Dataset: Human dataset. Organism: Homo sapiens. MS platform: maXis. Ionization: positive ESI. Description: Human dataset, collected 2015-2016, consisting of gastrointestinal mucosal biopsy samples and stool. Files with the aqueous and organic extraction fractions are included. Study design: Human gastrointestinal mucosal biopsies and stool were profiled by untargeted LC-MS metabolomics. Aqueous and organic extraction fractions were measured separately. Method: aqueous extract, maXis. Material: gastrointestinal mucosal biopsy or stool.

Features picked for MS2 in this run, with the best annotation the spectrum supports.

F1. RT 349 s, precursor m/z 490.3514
    m/z 135.0811 (I=298) (C9H11O+)
    m/z 147.0806 (I=141) (C10H11O+)
    m/z 147.1175 (I=61) (C11H15+)
    m/z 149.0962 (I=118) (C10H13O+)
    m/z 159.1161 (I=43) (C12H15+)
    m/z 161.1327 (I=280) (C12H17+)
    m/z 162.1359 (I=46)
    m/z 255.2099 (I=308) (C19H27+)
    m/z 256.2133 (I=54)
    m/z 273.2207 (I=1000) (C19H29O+)
    m/z 274.2243 (I=191)
    m/z 383.2917 (I=108)
    m/z 395.2912 (I=117)
    m/z 412.3192 (I=349) (C27H42NO2+ loss of C2H6O3)
    m/z 413.3218 (I=128)
    m/z 443.3132 (I=254) (C28H43O4+ loss of CH5NO)
    m/z 444.3164 (I=98)
    m/z 472.3371 (I=47)
Identity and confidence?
Ion C29H48NO5+, likely [M+H]+ of C29H47NO5; structure open. Likely class: Steroids and steroid derivatives.
Ranked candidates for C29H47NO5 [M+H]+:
  CC(=O)OC1CC(CO)CNC12OC1CC3C4CCC5CC(O)CCC5(C)C4CCC3(C)C1C2C (in silico), p=0.10
  other, p=0.90

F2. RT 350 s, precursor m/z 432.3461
    m/z 112.0764 (I=80) (C6H10NO+)
    m/z 140.1073 (I=89) (C8H14NO+)
    m/z 147.1174 (I=39)
    m/z 151.1222 (I=36)
    m/z 161.1326 (I=80) (C12H17+)
    m/z 162.1289 (I=163)
    m/z 163.1145 (I=33)
    m/z 180.1013 (I=57) (C10H14NO2+)
    m/z 207.1124 (I=67)
    m/z 242.1193 (I=34)
    m/z 255.2110 (I=89) (C19H27+)
    m/z 273.2211 (I=152) (C19H29O+)
    m/z 300.1262 (I=40)
    m/z 396.3235 (I=97)
    m/z 414.3356 (I=1000) (C27H44NO2+ loss of H2O)
    m/z 415.3385 (I=278)
    m/z 416.3449 (I=87)
    m/z 432.3462 (I=684) (C27H46NO3+ (precursor))
What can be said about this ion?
Ion C27H46NO3+, likely [M+H]+ of C27H45NO3; structure open. Likely class: Steroids and steroid derivatives.
Ranked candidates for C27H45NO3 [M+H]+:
  CC1CNC2C(C)C3C(CC4C5CCC6CC(O)CCC6(C)C5CCC43C)OC2(O)C1, p=0.31
  CC1CNC2(CC1O)OC1CC3C4CCC5CC(O)CCC5(C)C4CCC3(C)C1C2C, p=0.06
  Peimine, CC1CCC2N(C1)CC1C3CC4C(CC(O)C5CC(O)CCC54C)C3CCC1C2(C)O, p=0.03
  other, p=0.60

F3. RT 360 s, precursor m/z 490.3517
    m/z 121.0656 (I=36)
    m/z 161.0966 (I=42) (C11H13O+)
    m/z 161.1327 (I=143) (C12H17+)
    m/z 165.0901 (I=41) (C10H13O2+)
    m/z 255.2101 (I=130) (C19H27+)
    m/z 273.2210 (I=450) (C19H29O+)
    m/z 274.2233 (I=88)
    m/z 383.2935 (I=238) (C26H39O2+)
    m/z 384.2967 (I=73)
    m/z 401.3043 (I=32)
    m/z 412.3197 (I=270) (C27H42NO2+ loss of C2H6O3)
    m/z 413.3213 (I=79)
    m/z 430.3315 (I=1000) (C27H44NO3+ loss of C2H4O2)
    m/z 431.3336 (I=252)
    m/z 432.3365 (I=47)
    m/z 472.3416 (I=138) (C29H46NO4+ loss of H2O)
    m/z 473.3434 (I=44)
    m/z 490.3520 (I=499) (C29H48NO5+ (precursor))
What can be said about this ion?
Ion C29H48NO5+, likely [M+H]+ of C29H47NO5; structure open. Likely class: Steroids and steroid derivatives.
Ranked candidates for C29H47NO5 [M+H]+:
  CC(=O)OC1CC(CO)CNC12OC1CC3C4CCC5CC(O)CCC5(C)C4CCC3(C)C1C2C (in silico), p=0.15
  CC(=O)OC1CCC2(C)C(CCC3C2CCC2(C)C3CC3OC4(NCC(CO)CC4O)C(C)C32)C1 (in silico), p=0.03
  other, p=0.82

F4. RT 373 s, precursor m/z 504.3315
    m/z 159.1172 (I=74) (C12H15+)
    m/z 161.1322 (I=217) (C12H17+)
    m/z 168.1036 (I=67)
    m/z 170.0790 (I=83)
    m/z 180.1019 (I=144) (C10H14NO2+)
    m/z 196.0955 (I=112)
    m/z 210.1104 (I=106)
    m/z 255.2089 (I=337)
    m/z 273.2201 (I=1000) (C19H29O+)
    m/z 274.2252 (I=243)
    m/z 357.2764 (I=78)
    m/z 415.2871 (I=156) (C29H37NO+•)
    m/z 426.2963 (I=143) (C24H42O6+•)
    m/z 444.3098 (I=862) (C27H42NO4+ loss of C2H4O2)
    m/z 445.3126 (I=279)
    m/z 446.3145 (I=73)
    m/z 486.3173 (I=152)
    m/z 504.3283 (I=394) (C29H46NO6+ (precursor))
Which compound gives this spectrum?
Ion C29H46NO6+, likely [M+H]+ of C29H45NO6; structure open. Likely class: Steroids and steroid derivatives.
Ranked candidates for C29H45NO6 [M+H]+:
  CC(=O)OC1CC(C(=O)O)CNC12OC1CC3C4CCC5CC(O)CCC5(C)C4CCC3(C)C1C2C (in silico), p=0.11
  other, p=0.89

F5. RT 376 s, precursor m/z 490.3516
    m/z 135.0808 (I=177) (C9H11O+)
    m/z 147.1169 (I=109) (C11H15+)
    m/z 161.0954 (I=117) (C11H13O+)
    m/z 161.1332 (I=360) (C12H17+)
    m/z 255.2102 (I=477) (C19H27+)
    m/z 271.2057 (I=247) (C19H27O+)
    m/z 273.2204 (I=846) (C19H29O+)
    m/z 274.2243 (I=186)
    m/z 383.2920 (I=326) (C26H39O2+)
    m/z 412.3191 (I=504) (C27H42NO2+ loss of C2H6O3)
    m/z 413.3204 (I=152)
    m/z 428.3139 (I=250) (C27H42NO3+ loss of C2H6O2)
    m/z 429.3188 (I=101)
    m/z 430.3305 (I=1000) (C27H44NO3+ loss of C2H4O2)
    m/z 431.3331 (I=342)
    m/z 443.3125 (I=109)
    m/z 472.3388 (I=167)
    m/z 490.3515 (I=489) (C29H48NO5+ (precursor))
What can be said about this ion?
Ion C29H48NO5+, likely [M+H]+ of C29H47NO5; structure open. Likely class: Steroids and steroid derivatives.
Ranked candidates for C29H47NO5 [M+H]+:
  CC(=O)OC1CC(CO)CNC12OC1CC3C4CCC5CC(O)CCC5(C)C4CCC3(C)C1C2C (in silico), p=0.15
  CC(=O)OC1CCC2(C)C(CCC3C2CCC2(C)C3CC3OC4(NCC(CO)CC4O)C(C)C32)C1 (in silico), p=0.03
  other, p=0.82

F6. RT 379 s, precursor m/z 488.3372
    m/z 121.0653 (I=76) (C8H9O+)
    m/z 161.0961 (I=70) (C11H13O+)
    m/z 161.1329 (I=209) (C12H17+)
    m/z 165.0913 (I=56) (C10H13O2+)
    m/z 271.2058 (I=633) (C19H27O+)
    m/z 272.2085 (I=130)
    m/z 273.2202 (I=121) (C19H29O+)
    m/z 381.2776 (I=269) (C26H37O2+)
    m/z 382.2816 (I=75)
    m/z 383.2913 (I=61)
    m/z 410.3044 (I=316) (C27H40NO2+ loss of C2H6O3)
    m/z 411.3065 (I=112)
    m/z 412.3167 (I=72)
    m/z 428.3155 (I=1000) (C27H42NO3+ loss of C2H4O2)
    m/z 429.3185 (I=277)
    m/z 430.3286 (I=205)
    m/z 470.3255 (I=120) (C29H44NO4+ loss of H2O)
    m/z 488.3360 (I=435) (C29H46NO5+ (precursor))
Which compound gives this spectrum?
Ion C29H46NO5+, likely [M+H]+ of C29H45NO5; structure open. Likely class: Steroids and steroid derivatives.

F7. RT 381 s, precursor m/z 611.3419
    m/z 108.0817 (I=87) (C7H10N+)
    m/z 150.0916 (I=402) (C9H12NO+)
    m/z 168.1019 (I=789) (C9H14NO2+)
    m/z 169.1046 (I=84)
    m/z 180.1019 (I=1000) (C10H14NO2+)
    m/z 194.0805 (I=100) (C10H12NO3+)
    m/z 275.1739 (I=377) (C16H23N2O2+)
    m/z 293.1853 (I=613) (C16H25N2O3+)
    m/z 294.1882 (I=107)
    m/z 301.1537 (I=302) (C17H21N2O3+)
    m/z 317.1480 (I=234) (C17H21N2O4+)
    m/z 331.1628 (I=130)
    m/z 484.2424 (I=629) (C26H34N3O6+)
    m/z 485.2467 (I=165)
    m/z 486.2562 (I=86)
    m/z 593.3334 (I=130) (C33H45N4O6+ loss of H2O)
    m/z 609.3264 (I=126)
    m/z 611.3446 (I=82) (C33H47N4O7+ (precursor))
Which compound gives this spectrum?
Ion C33H47N4O7+, likely [M+H]+ of C33H46N4O7; structure open. Likely class: Tetrapyrroles and derivatives.

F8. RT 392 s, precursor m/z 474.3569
    m/z 145.1024 (I=108)
    m/z 147.1182 (I=114)
    m/z 149.0955 (I=224) (C10H13O+)
    m/z 161.1321 (I=324) (C12H17+)
    m/z 163.1131 (I=99)
    m/z 168.1005 (I=104)
    m/z 173.1296 (I=101)
    m/z 180.1007 (I=417)
    m/z 187.1474 (I=93) (C14H19+)
    m/z 255.2108 (I=302) (C19H27+)
    m/z 273.2208 (I=894) (C19H29O+)
    m/z 274.2224 (I=150)
    m/z 385.3084 (I=305) (C26H41O2+ loss of C3H7NO2)
    m/z 396.3228 (I=194)
    m/z 414.3342 (I=1000) (C27H44NO2+ loss of C2H4O2)
    m/z 415.3393 (I=349)
    m/z 456.3448 (I=174) (C29H46NO3+ loss of H2O)
    m/z 474.3540 (I=402) (C29H48NO4+ (precursor))
Best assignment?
Composition C29H48NO4+; not identified further. Likely class: Steroids and steroid derivatives.

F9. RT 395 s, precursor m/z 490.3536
    m/z 121.0655 (I=43) (C8H9O+)
    m/z 161.0963 (I=36)
    m/z 161.1329 (I=64) (C12H17+)
    m/z 165.0914 (I=43) (C10H13O2+)
    m/z 255.2110 (I=257) (C19H27+)
    m/z 256.2143 (I=43)
    m/z 273.2217 (I=364) (C19H29O+)
    m/z 274.2242 (I=66)
    m/z 383.2940 (I=221) (C26H39O2+)
    m/z 384.2963 (I=57)
    m/z 412.3199 (I=267) (C27H42NO2+ loss of C2H6O3)
    m/z 413.3225 (I=70)
    m/z 430.3316 (I=1000) (C27H44NO3+ loss of C2H4O2)
    m/z 431.3341 (I=229)
    m/z 432.3366 (I=40)
    m/z 472.3410 (I=111) (C29H46NO4+ loss of H2O)
    m/z 473.3437 (I=37)
    m/z 490.3526 (I=426) (C29H48NO5+ (precursor))
Annotation?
Ion C29H48NO5+, likely [M+H]+ of C29H47NO5; structure open. Likely class: Steroids and steroid derivatives.
Ranked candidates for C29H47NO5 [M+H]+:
  CC(=O)OC1CC(CO)CNC12OC1CC3C4CCC5CC(O)CCC5(C)C4CCC3(C)C1C2C (in silico), p=0.15
  CC(=O)OC1CCC2(C)C(CCC3C2CCC2(C)C3CC3OC4(NCC(CO)CC4O)C(C)C32)C1 (in silico), p=0.03
  other, p=0.82

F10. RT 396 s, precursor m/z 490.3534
    m/z 121.0653 (I=60) (C8H9O+)
    m/z 147.1172 (I=51) (C11H15+)
    m/z 161.1327 (I=80) (C12H17+)
    m/z 165.0911 (I=54) (C10H13O2+)
    m/z 178.1226 (I=55) (C11H16NO+)
    m/z 255.2110 (I=311) (C19H27+)
    m/z 256.2139 (I=75)
    m/z 273.2213 (I=476) (C19H29O+)
    m/z 274.2242 (I=104)
    m/z 383.2937 (I=291) (C26H39O2+)
    m/z 384.2968 (I=80)
    m/z 412.3202 (I=296) (C27H42NO2+ loss of C2H6O3)
    m/z 413.3221 (I=93)
    m/z 430.3315 (I=1000) (C27H44NO3+ loss of C2H4O2)
    m/z 431.3336 (I=302)
    m/z 432.3368 (I=48)
    m/z 472.3416 (I=142) (C29H46NO4+ loss of H2O)
    m/z 490.3518 (I=449) (C29H48NO5+ (precursor))
What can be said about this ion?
Ion C29H48NO5+, likely [M+H]+ of C29H47NO5; structure open. Likely class: Steroids and steroid derivatives.
Ranked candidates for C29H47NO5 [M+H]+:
  CC(=O)OC1CC(CO)CNC12OC1CC3C4CCC5CC(O)CCC5(C)C4CCC3(C)C1C2C (in silico), p=0.15
  CC(=O)OC1CCC2(C)C(CCC3C2CCC2(C)C3CC3OC4(NCC(CO)CC4O)C(C)C32)C1 (in silico), p=0.03
  other, p=0.82

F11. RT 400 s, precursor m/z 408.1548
    m/z 206.0830 (I=52)
    m/z 235.0845 (I=29)
    m/z 263.0816 (I=1000) (C16H11N2O2+)
    m/z 264.0841 (I=184)
    m/z 265.0865 (I=26)
    m/z 281.0911 (I=209) (C16H13N2O3+)
    m/z 282.0943 (I=34)
    m/z 291.0755 (I=184) (C17H11N2O3+)
    m/z 292.0779 (I=46)
    m/z 309.0869 (I=166) (C17H13N2O4+ loss of C5H9NO)
    m/z 310.0891 (I=34)
    m/z 362.1487 (I=51) (C21H20N3O3+ loss of CH2O2)
    m/z 408.1537 (I=75) (C22H22N3O5+ (precursor))
Best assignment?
Ion C22H22N3O5+, likely [M+H]+ of C22H21N3O5; structure open.
Ranked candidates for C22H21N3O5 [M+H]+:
  CC(C)C(NC(=O)c1cc2c([nH]c3ccccc32)c(-c2ccc(CO)o2)n1)C(=O)O (in silico), p=0.23
  other, p=0.77

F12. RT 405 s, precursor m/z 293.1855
    m/z 103.0542 (I=234) (C8H7+)
    m/z 107.0499 (I=582) (C7H7O+)
    m/z 108.0804 (I=223) (C7H10N+)
    m/z 121.0648 (I=1000) (C8H9O+)
    m/z 123.0446 (I=107) (C7H7O2+)
    m/z 133.0657 (I=148) (C9H9O+)
    m/z 137.0614 (I=320)
    m/z 145.0625 (I=108)
    m/z 147.0784 (I=339)
    m/z 149.0587 (I=232)
    m/z 157.0628 (I=163)
    m/z 168.1024 (I=192) (C9H14NO2+)
    m/z 171.0315 (I=119)
    m/z 171.0777 (I=114)
    m/z 173.0617 (I=254)
    m/z 181.0547 (I=115)
    m/z 236.0862 (I=116)
    m/z 256.1390 (I=116)
Annotation?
Ion C16H25N2O3+, likely [M+H]+ of C16H24N2O3; structure open.

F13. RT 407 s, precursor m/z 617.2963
    m/z 148.0757 (I=1000) (C9H10NO+)
    m/z 149.0802 (I=167)
    m/z 166.0862 (I=521) (C9H12NO2+)
    m/z 167.0886 (I=88)
    m/z 180.1013 (I=270) (C10H14NO2+)
    m/z 273.1606 (I=385) (C16H21N2O2+)
    m/z 283.1422 (I=177) (C14H21NO5+•)
    m/z 293.1855 (I=99) (C16H25N2O3+)
    m/z 301.1530 (I=309) (C17H21N2O3+)
    m/z 302.1570 (I=87)
    m/z 327.1674 (I=92) (C14H23N4O5+)
    m/z 357.1807 (I=87) (C20H25N2O4+)
    m/z 446.2083 (I=152) (C26H28N3O4+)
    m/z 447.2100 (I=89) (C23H31N2O7+)
    m/z 475.9948 (I=97)
    m/z 477.9884 (I=95)
    m/z 540.0096 (I=126)
    m/z 617.2932 (I=99) (C34H41N4O7+ (precursor))
Which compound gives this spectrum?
Ion C34H41N4O7+, likely [M+H]+ of C34H40N4O7; structure open. Likely class: Tetrapyrroles and derivatives.
Ranked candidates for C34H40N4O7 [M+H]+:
  CCC1=C(C)C(Cc2[nH]c(C3c4[nH]c(Cc5[nH]c(C=O)c(C)c5CC)c(C)c4C(=O)C3C(=O)O)c(CCC(=O)O)c2C)NC1=O (in silico), p=0.17
  other, p=0.83

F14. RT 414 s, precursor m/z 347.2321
    m/z 130.0656 (I=138) (C9H8N+)
    m/z 136.0628 (I=74) (C7H8N2O+•)
    m/z 146.0605 (I=81) (C9H8NO+)
    m/z 149.0710 (I=347) (C8H9N2O+)
    m/z 158.0597 (I=135) (C10H8NO+)
    m/z 159.0670 (I=141) (C10H9NO+•)
    m/z 161.0717 (I=135) (C9H9N2O+)
    m/z 175.0868 (I=532) (C10H11N2O+)
    m/z 176.0898 (I=77)
    m/z 192.0647 (I=179) (C10H10NO3+)
    m/z 218.0811 (I=365) (C12H12NO3+)
    m/z 221.0918 (I=373) (C11H13N2O3+)
    m/z 230.1907 (I=70) (C16H24N+)
    m/z 244.2039 (I=119)
    m/z 270.1844 (I=98) (C18H24NO+ loss of C2H7NO2)
    m/z 287.2114 (I=279) (C18H27N2O+ loss of C2H4O2)
    m/z 330.2052 (I=152) (C20H28NO3+ loss of NH3)
    m/z 347.2321 (I=1000) (C20H31N2O3+ (precursor))
Best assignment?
Ion C20H31N2O3+, likely [M+H]+ of C20H30N2O3; structure open.

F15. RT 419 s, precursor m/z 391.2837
    m/z 107.0862 (I=193) (C8H11+)
    m/z 133.1019 (I=180) (C10H13+)
    m/z 145.1013 (I=252) (C11H13+)
    m/z 147.1167 (I=331) (C11H15+)
    m/z 159.1162 (I=196) (C12H15+)
    m/z 161.1324 (I=179) (C12H17+)
    m/z 187.1476 (I=216) (C14H19+)
    m/z 199.1467 (I=237)
    m/z 201.1631 (I=302) (C15H21+)
    m/z 213.1637 (I=201) (C16H21+)
    m/z 215.1788 (I=1000) (C16H23+)
    m/z 216.1827 (I=173)
    m/z 309.2569 (I=355) (C23H33+ loss of CH6O4)
    m/z 327.2670 (I=810) (C23H35O+ loss of CH2O2 + H2O)
    m/z 328.2707 (I=237)
    m/z 337.2517 (I=221) (C24H33O+ loss of 3 H2O)
    m/z 355.2621 (I=498) (C24H35O2+ loss of 2 H2O)
    m/z 373.2723 (I=195) (C24H37O3+ loss of H2O)
Annotation?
12-Ketolithocholic acid, C24H38O4, [M+H]+, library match (level 2). SMILES C(CC(=O)O)C(C)C1CCC2C3CCC4CC(O)CCC4(C)C3CC(=O)C12C. Class: Lipids and lipid-like molecules > Steroids and steroid derivatives.

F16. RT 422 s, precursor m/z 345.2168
    m/z 146.0599 (I=363) (C9H8NO+)
    m/z 147.0562 (I=226) (C8H7N2O+)
    m/z 160.0636 (I=92)
    m/z 161.0709 (I=139) (C9H9N2O+)
    m/z 162.0554 (I=107) (C9H8NO2+)
    m/z 172.0400 (I=122) (C10H6NO2+)
    m/z 184.0759 (I=217) (C12H10NO+)
    m/z 185.0743 (I=125)
    m/z 187.0861 (I=119) (C11H11N2O+)
    m/z 199.0883 (I=96)
    m/z 206.0683 (I=158) (C10H10N2O3+•)
    m/z 216.0643 (I=152) (C12H10NO3+)
    m/z 219.0765 (I=209) (C11H11N2O3+)
    m/z 248.1107 (I=180)
    m/z 284.1997 (I=399) (C19H26NO+ loss of CH3NO2)
    m/z 285.1958 (I=1000) (C18H25N2O+ loss of C2H4O2)
    m/z 286.1991 (I=185)
    m/z 345.2153 (I=325) (C20H29N2O3+ (precursor))
Identity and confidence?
Composition C20H29N2O3+; not identified further.

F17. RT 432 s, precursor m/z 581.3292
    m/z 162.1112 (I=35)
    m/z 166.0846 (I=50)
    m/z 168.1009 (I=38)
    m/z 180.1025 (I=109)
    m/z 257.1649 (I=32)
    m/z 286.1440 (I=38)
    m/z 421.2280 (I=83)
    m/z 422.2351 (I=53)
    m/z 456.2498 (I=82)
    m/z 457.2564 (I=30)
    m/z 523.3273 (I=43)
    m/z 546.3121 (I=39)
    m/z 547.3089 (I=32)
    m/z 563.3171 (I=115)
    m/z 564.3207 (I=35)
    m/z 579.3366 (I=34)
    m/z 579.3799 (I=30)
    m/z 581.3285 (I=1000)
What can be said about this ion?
No annotation.

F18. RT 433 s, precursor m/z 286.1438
    m/z 115.0555 (I=236)
    m/z 135.0447 (I=285) (C8H7O2+)
    m/z 143.0496 (I=245) (C10H7O+)
    m/z 144.0526 (I=26)
    m/z 151.0986 (I=30)
    m/z 159.0445 (I=54) (C10H7O2+)
    m/z 171.0445 (I=203) (C11H7O2+)
    m/z 172.0475 (I=23)
    m/z 173.0596 (I=99) (C11H9O2+)
    m/z 201.0553 (I=1000) (C12H9O3+ loss of C5H11N)
    m/z 202.0578 (I=115)
    m/z 286.1433 (I=109) (C17H20NO3+ (precursor))
Annotation?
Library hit: Piperine; C17H19NO3; [M+H]+; O=C(C=CC=Cc1ccc2c(c1)OCO2)N1CCCCC1. Class: Alkaloids and derivatives.

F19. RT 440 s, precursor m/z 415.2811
    m/z 105.0701 (I=136) (C8H9+)
    m/z 109.1024 (I=98)
    m/z 121.1010 (I=144) (C9H13+)
    m/z 133.1013 (I=107) (C10H13+)
    m/z 135.1174 (I=256) (C10H15+)
    m/z 147.1167 (I=241) (C11H15+)
    m/z 149.1323 (I=116) (C11H17+)
    m/z 161.1322 (I=252) (C12H17+)
    m/z 175.1481 (I=124) (C13H19+)
    m/z 189.1635 (I=97) (C14H21+)
    m/z 201.1639 (I=130) (C15H21+)
    m/z 215.1783 (I=197) (C16H23+)
    m/z 247.1691 (I=155) (C16H23O2+)
    m/z 261.1839 (I=99)
    m/z 339.2654 (I=170)
    m/z 357.2776 (I=1000)
    m/z 358.2816 (I=253)
    m/z 415.2805 (I=313) (C24H40NaO4+ (precursor))
What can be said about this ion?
Putatively ChenoDeoxyCholic acid (C24H40O4, [M+Na]+): CC(CCC(=O)O)C1CCC2C3C(O)CC4CC(O)CCC4(C)C3CCC12C The isomer Deoxycholic acid (CC(CCC(=O)O)C1CCC2C3CCC4CC(O)CCC4(C)C3CC(O)C12C) fits about as well. (Lipids and lipid-like molecules / Steroids and steroid derivatives)

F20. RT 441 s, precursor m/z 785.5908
    m/z 135.1175 (I=25)
    m/z 161.1325 (I=20)
    m/z 247.1679 (I=24)
    m/z 261.1840 (I=21)
    m/z 321.2559 (I=26)
    m/z 339.2676 (I=130) (C24H35O+)
    m/z 340.2698 (I=32)
    m/z 357.2786 (I=1000) (C24H37O2+)
    m/z 358.2812 (I=243)
    m/z 359.2847 (I=31)
    m/z 375.2885 (I=82) (C24H39O3+)
Which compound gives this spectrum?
Composition C48H81O8+; not identified further. Likely class: Steroids and steroid derivatives.
Ranked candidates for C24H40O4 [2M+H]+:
  Deoxycholic acid, CC(CCC(=O)O)C1CCC2C3CCC4CC(O)CCC4(C)C3CC(O)C12C, p=0.30
  ChenoDeoxyCholic acid, CC(CCC(=O)O)C1CCC2C3C(O)CC4CC(O)CCC4(C)C3CCC12C, p=0.13
  Hyodeoxycholic acid, CC(CCC(=O)O)C1CCC2C3CC(O)C4CC(O)CCC4(C)C3CCC12C, p=0.05
  CC(CCC(=O)O)C1CCC2C3CCC4CC(O)CCC4(C)C3C(O)CC12C, p=0.04
  1beta,3alpha-Dihydroxy-5beta-cholan-24-oic Acid, CC(CCC(=O)O)C1CCC2C3CCC4CC(O)CC(O)C4(C)C3CCC12C, p=0.03
  other, p=0.45

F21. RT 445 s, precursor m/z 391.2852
    m/z 133.1017 (I=87) (C10H13+)
    m/z 145.1022 (I=506)
    m/z 147.1173 (I=120) (C11H15+)
    m/z 149.1329 (I=183) (C11H17+)
    m/z 159.1173 (I=105) (C12H15+)
    m/z 161.1329 (I=98) (C12H17+)
    m/z 199.1479 (I=204) (C15H19+)
    m/z 201.1638 (I=164) (C15H21+)
    m/z 213.1636 (I=162) (C16H21+)
    m/z 215.1794 (I=218) (C16H23+)
    m/z 227.1791 (I=108) (C17H23+)
    m/z 245.1535 (I=80) (C16H21O2+)
    m/z 309.2579 (I=1000) (C23H33+ loss of CH6O4)
    m/z 310.2603 (I=249)
    m/z 319.2415 (I=83) (C24H31+ loss of H8O4)
    m/z 337.2527 (I=217) (C24H33O+ loss of 3 H2O)
    m/z 355.2627 (I=555) (C24H35O2+ loss of 2 H2O)
    m/z 356.2658 (I=111)
What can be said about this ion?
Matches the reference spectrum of 12-Ketolithocholic acid. Formula C24H38O4, ion [M+H]+, structure CC(CCC(=O)O)C1CCC2C3CCC4CC(O)CCC4(C)C3CC(=O)C12C. Compound class: Steroids and steroid derivatives.

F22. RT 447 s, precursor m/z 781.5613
    m/z 145.1020 (I=28)
    m/z 215.1794 (I=26)
    m/z 245.1534 (I=25)
    m/z 309.2580 (I=519) (C23H33+)
    m/z 310.2607 (I=118)
    m/z 319.2396 (I=26)
    m/z 327.2676 (I=31)
    m/z 337.2526 (I=180) (C24H33O+)
    m/z 338.2553 (I=51)
    m/z 355.2634 (I=918) (C24H35O2+)
    m/z 356.2662 (I=196)
    m/z 357.2707 (I=26)
    m/z 373.2742 (I=1000) (C24H37O3+)
    m/z 374.2768 (I=212)
    m/z 375.2793 (I=27)
    m/z 391.2842 (I=417) (C24H39O4+)
    m/z 392.2872 (I=95)
Which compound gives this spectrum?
Composition C48H77O8+; not identified further. Likely class: Steroids and steroid derivatives.

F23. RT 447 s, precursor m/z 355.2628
    m/z 105.0717 (I=326)
    m/z 107.0859 (I=293) (C8H11+)
    m/z 119.0851 (I=605) (C9H11+)
    m/z 133.1004 (I=408) (C10H13+)
    m/z 135.1160 (I=272) (C10H15+)
    m/z 145.1018 (I=1000) (C11H13+)
    m/z 147.1170 (I=628) (C11H15+)
    m/z 149.1329 (I=756) (C11H17+)
    m/z 161.1316 (I=540) (C12H17+)
    m/z 163.1469 (I=296)
    m/z 199.1477 (I=265) (C15H19+)
    m/z 201.1619 (I=353)
    m/z 213.1633 (I=284) (C16H21+)
    m/z 215.1806 (I=271) (C16H23+)
    m/z 228.1372 (I=453)
    m/z 247.1677 (I=364)
    m/z 309.2562 (I=717) (C23H33+ loss of CH2O2)
    m/z 355.2635 (I=513) (C24H35O2+ (precursor))
What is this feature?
Composition C24H35O2+; not identified further. Likely class: Steroids and steroid derivatives. Possibly formed in the source.

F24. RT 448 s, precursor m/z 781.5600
    m/z 145.1016 (I=39)
    m/z 215.1791 (I=45) (C16H23+)
    m/z 245.1537 (I=30)
    m/z 309.2572 (I=574) (C23H33+)
    m/z 310.2612 (I=108)
    m/z 311.2652 (I=21)
    m/z 319.2401 (I=26)
    m/z 327.2673 (I=66) (C23H35O+)
    m/z 337.2519 (I=201) (C24H33O+)
    m/z 338.2547 (I=48)
    m/z 355.2628 (I=892) (C24H35O2+)
    m/z 356.2657 (I=226)
    m/z 357.2712 (I=42)
    m/z 373.2733 (I=1000) (C24H37O3+)
    m/z 374.2760 (I=237)
    m/z 375.2778 (I=35)
    m/z 391.2836 (I=498) (C24H39O4+)
    m/z 392.2857 (I=97)
Identity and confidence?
Composition C48H77O8+; not identified further. Likely class: Steroids and steroid derivatives.

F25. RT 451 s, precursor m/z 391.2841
    m/z 107.0858 (I=140) (C8H11+)
    m/z 145.1016 (I=688) (C11H13+)
    m/z 147.1174 (I=480) (C11H15+)
    m/z 149.1323 (I=199) (C11H17+)
    m/z 159.1171 (I=180) (C12H15+)
    m/z 161.1321 (I=199) (C12H17+)
    m/z 185.1321 (I=134) (C14H17+)
    m/z 199.1480 (I=313) (C15H19+)
    m/z 201.1636 (I=184) (C15H21+)
    m/z 213.1629 (I=299) (C16H21+)
    m/z 215.1790 (I=265) (C16H23+)
    m/z 227.1783 (I=154) (C17H23+)
    m/z 309.2568 (I=1000) (C23H33+ loss of CH6O4)
    m/z 310.2601 (I=228)
    m/z 325.2515 (I=330)
    m/z 337.2511 (I=208) (C24H33O+ loss of 3 H2O)
    m/z 355.2623 (I=537) (C24H35O2+ loss of 2 H2O)
    m/z 356.2647 (I=147)
Which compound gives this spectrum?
Neutral formula C24H38O4 ([M+H]+); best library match 12-Ketolithocholic acid, SMILES CC(CCC(=O)O)C1CCC2C3CCC4CC(O)CCC4(C)C3CC(=O)C12C. Compound class: Lipids and lipid-like molecules / Steroids and steroid derivatives.

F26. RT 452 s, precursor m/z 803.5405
    m/z 180.1011 (I=23)
    m/z 411.2503 (I=387) (C24H36NaO4+)
    m/z 412.2528 (I=136)
    m/z 413.2657 (I=1000) (C24H38NaO4+)
    m/z 414.2685 (I=264)
    m/z 415.2716 (I=56)
What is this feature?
Composition C48H76NaO8+; not identified further. Likely class: Steroids and steroid derivatives.

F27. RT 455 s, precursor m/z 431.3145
    m/z 133.1011 (I=310) (C10H13+)
    m/z 143.0862 (I=411) (C11H11+)
    m/z 145.1015 (I=484) (C11H13+)
    m/z 147.1159 (I=328) (C11H15+)
    m/z 157.1017 (I=308) (C12H13+)
    m/z 161.1329 (I=330) (C12H17+)
    m/z 169.1013 (I=286) (C13H13+)
    m/z 185.1305 (I=291)
    m/z 225.1629 (I=377) (C17H21+)
    m/z 235.1664 (I=303)
    m/z 251.1801 (I=290)
    m/z 269.1889 (I=405) (C19H25O+)
    m/z 287.1975 (I=391)
    m/z 339.2328 (I=287)
    m/z 377.2830 (I=562) (C27H37O+ loss of 3 H2O)
    m/z 395.2922 (I=1000) (C27H39O2+ loss of 2 H2O)
    m/z 396.2950 (I=416)
    m/z 413.3020 (I=497)
What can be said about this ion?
Composition C27H43O4+; not identified further. Likely class: Steroids and steroid derivatives.

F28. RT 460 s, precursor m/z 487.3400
    m/z 105.0721 (I=90)
    m/z 133.1005 (I=100) (C10H13+)
    m/z 163.1106 (I=83)
    m/z 163.1474 (I=94) (C12H19+)
    m/z 165.0903 (I=114) (C10H13O2+)
    m/z 173.1306 (I=83)
    m/z 187.1474 (I=110) (C14H19+)
    m/z 189.1643 (I=253) (C14H21+)
    m/z 205.1590 (I=146) (C14H21O+)
    m/z 235.1697 (I=90) (C15H23O2+)
    m/z 271.2045 (I=93) (C19H27O+)
    m/z 317.2097 (I=88) (C20H29O3+)
    m/z 405.3093 (I=85)
    m/z 441.3353 (I=137) (C29H45O3+ loss of CH2O2)
    m/z 442.3411 (I=83)
    m/z 451.3179 (I=95) (C30H43O3+ loss of 2 H2O)
    m/z 469.3245 (I=83)
    m/z 487.3397 (I=1000) (C30H47O5+ (precursor))
Which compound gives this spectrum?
Composition C30H47O5+; not identified further. Likely class: Prenol lipids.
Ranked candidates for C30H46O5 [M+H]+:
  Quillaic acid, CC1(C)CCC2(C(=O)O)C(O)CC3(C)C(=CCC4C5(C)CCC(O)C(C)(C=O)C5CCC43C)C2C1, p=0.07
  Bassic acid, CC1(C)CCC2(C(=O)O)CCC3(C)C(=CCC4C5(C)CC(O)C(O)C(C)(CO)C5=CCC43C)C2C1, p=0.05
  other, p=0.88

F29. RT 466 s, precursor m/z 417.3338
    m/z 95.0853 (I=197) (C7H11+)
    m/z 105.0691 (I=242) (C8H9+)
    m/z 107.0850 (I=363) (C8H11+)
    m/z 119.0859 (I=1000) (C9H11+)
    m/z 133.1020 (I=243) (C10H13+)
    m/z 145.1016 (I=279) (C11H13+)
    m/z 147.1178 (I=246) (C11H15+)
    m/z 161.1346 (I=181)
    m/z 169.1004 (I=212) (C13H13+)
    m/z 185.1328 (I=167) (C14H17+)
    m/z 199.1495 (I=158)
    m/z 215.1793 (I=509) (C16H23+)
    m/z 251.1777 (I=195)
    m/z 255.2103 (I=254) (C19H27+)
    m/z 273.2207 (I=178) (C19H29O+)
    m/z 357.2812 (I=167)
    m/z 381.3123 (I=163)
    m/z 399.3197 (I=196)
Identity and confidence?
Composition C27H45O3+; not identified further. Likely class: Steroids and steroid derivatives.
